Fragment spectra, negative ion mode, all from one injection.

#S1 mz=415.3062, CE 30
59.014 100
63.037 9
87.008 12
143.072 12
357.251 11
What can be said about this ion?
Composition C23H43O6-; not identified further. RT 4.5 min.
Peak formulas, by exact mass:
m/z 59.014 C2H3O2-
m/z 87.008 C3H3O3-
m/z 143.072 C7H11O3-

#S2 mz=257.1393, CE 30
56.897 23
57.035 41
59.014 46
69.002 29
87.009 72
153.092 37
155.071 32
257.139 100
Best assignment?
Composition C13H21O5-; not identified further. RT 4.4 min.
Peak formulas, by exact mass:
m/z 57.035 C3H5O-
m/z 59.014 C2H3O2-
m/z 87.009 C3H3O3-
m/z 153.092 C9H13O2-
m/z 155.071 C8H11O3-
m/z 257.139 C13H21O5- (precursor)

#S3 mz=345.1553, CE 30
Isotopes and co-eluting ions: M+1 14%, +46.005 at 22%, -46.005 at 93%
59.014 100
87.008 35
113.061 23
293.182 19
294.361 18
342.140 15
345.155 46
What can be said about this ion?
Composition C16H25O8-; not identified further. RT 4.4 min.
Peak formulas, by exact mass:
m/z 59.014 C2H3O2-
m/z 87.008 C3H3O3-
m/z 113.061 C6H9O2-
m/z 345.155 C16H25O8- (precursor)

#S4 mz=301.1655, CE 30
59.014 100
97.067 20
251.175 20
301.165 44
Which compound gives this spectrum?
Composition C15H25O6-; not identified further. RT 4.4 min.
Peak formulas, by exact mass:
m/z 59.014 C2H3O2-
m/z 97.067 C6H9O-
m/z 301.165 C15H25O6- (precursor)

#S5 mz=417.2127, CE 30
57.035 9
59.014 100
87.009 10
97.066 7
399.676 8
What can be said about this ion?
Composition C20H33O9-; not identified further. RT 4.5 min.
Peak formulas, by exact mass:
m/z 57.035 C3H5O-
m/z 59.014 C2H3O2-
m/z 87.009 C3H3O3-
m/z 97.066 C6H9O-

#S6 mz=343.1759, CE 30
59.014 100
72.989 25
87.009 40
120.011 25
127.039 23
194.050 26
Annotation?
Composition C17H27O7-; not identified further. RT 4.4 min.
Peak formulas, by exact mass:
m/z 59.014 C2H3O2-
m/z 87.009 C3H3O3-
m/z 127.039 C6H7O3-

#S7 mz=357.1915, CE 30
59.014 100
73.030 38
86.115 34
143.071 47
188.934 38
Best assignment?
Composition C18H29O7-; not identified further. RT 4.5 min.
Peak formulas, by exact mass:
m/z 59.014 C2H3O2-
m/z 73.030 C3H5O2-
m/z 143.071 C7H11O3-

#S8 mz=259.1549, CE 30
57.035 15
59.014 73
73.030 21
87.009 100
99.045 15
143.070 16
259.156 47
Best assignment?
Composition C13H23O5-; not identified further. RT 4.5 min.
Peak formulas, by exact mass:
m/z 57.035 C3H5O-
m/z 59.014 C2H3O2-
m/z 73.030 C3H5O2-
m/z 87.009 C3H3O3-
m/z 99.045 C5H7O2-
m/z 143.070 C7H11O3-
m/z 259.156 C13H23O5- (precursor)

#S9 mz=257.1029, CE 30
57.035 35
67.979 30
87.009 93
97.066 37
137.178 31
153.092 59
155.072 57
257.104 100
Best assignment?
Composition C12H17O6-; not identified further. RT 4.5 min.
Peak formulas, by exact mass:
m/z 57.035 C3H5O-
m/z 87.009 C3H3O3-
m/z 97.066 C6H9O-
m/z 153.092 C9H13O2-
m/z 155.072 C8H11O3-
m/z 257.104 C12H17O6- (precursor)

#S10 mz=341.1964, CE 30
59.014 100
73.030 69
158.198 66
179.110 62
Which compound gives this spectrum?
Composition C18H29O6-; not identified further. RT 4.5 min.
Peak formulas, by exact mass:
m/z 59.014 C2H3O2-
m/z 73.030 C3H5O2-

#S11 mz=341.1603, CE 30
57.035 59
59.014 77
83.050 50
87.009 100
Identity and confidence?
Composition C17H25O7-; not identified further. RT 4.5 min.
Peak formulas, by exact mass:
m/z 57.035 C3H5O-
m/z 59.014 C2H3O2-
m/z 83.050 C5H7O-
m/z 87.009 C3H3O3-

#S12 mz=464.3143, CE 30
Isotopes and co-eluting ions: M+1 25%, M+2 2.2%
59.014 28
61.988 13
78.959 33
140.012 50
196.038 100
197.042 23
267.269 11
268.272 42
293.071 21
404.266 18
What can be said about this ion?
Composition C23H47NO6P-; not identified further. Class: Glycerophospholipids. RT 4.5 min.
Peak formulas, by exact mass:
m/z 59.014 C2H3O2-
m/z 78.959 O3P-
m/z 140.012 C2H7NO4P-
m/z 196.038 C5H11NO5P-
m/z 267.269 C18H35O-

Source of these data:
Organism or sample type: Caenorhabditis elegans
Instrument: Thermo Orbitrap ID-X Tribrid
Time: day 1 adult
Method: negative mode lipidomics, C18
Material: whole worms (day 1 adults)
Genotype: osm-8(dr170) mutant
Medium: NGM plates with OP50, 51 mM NaCl
Sample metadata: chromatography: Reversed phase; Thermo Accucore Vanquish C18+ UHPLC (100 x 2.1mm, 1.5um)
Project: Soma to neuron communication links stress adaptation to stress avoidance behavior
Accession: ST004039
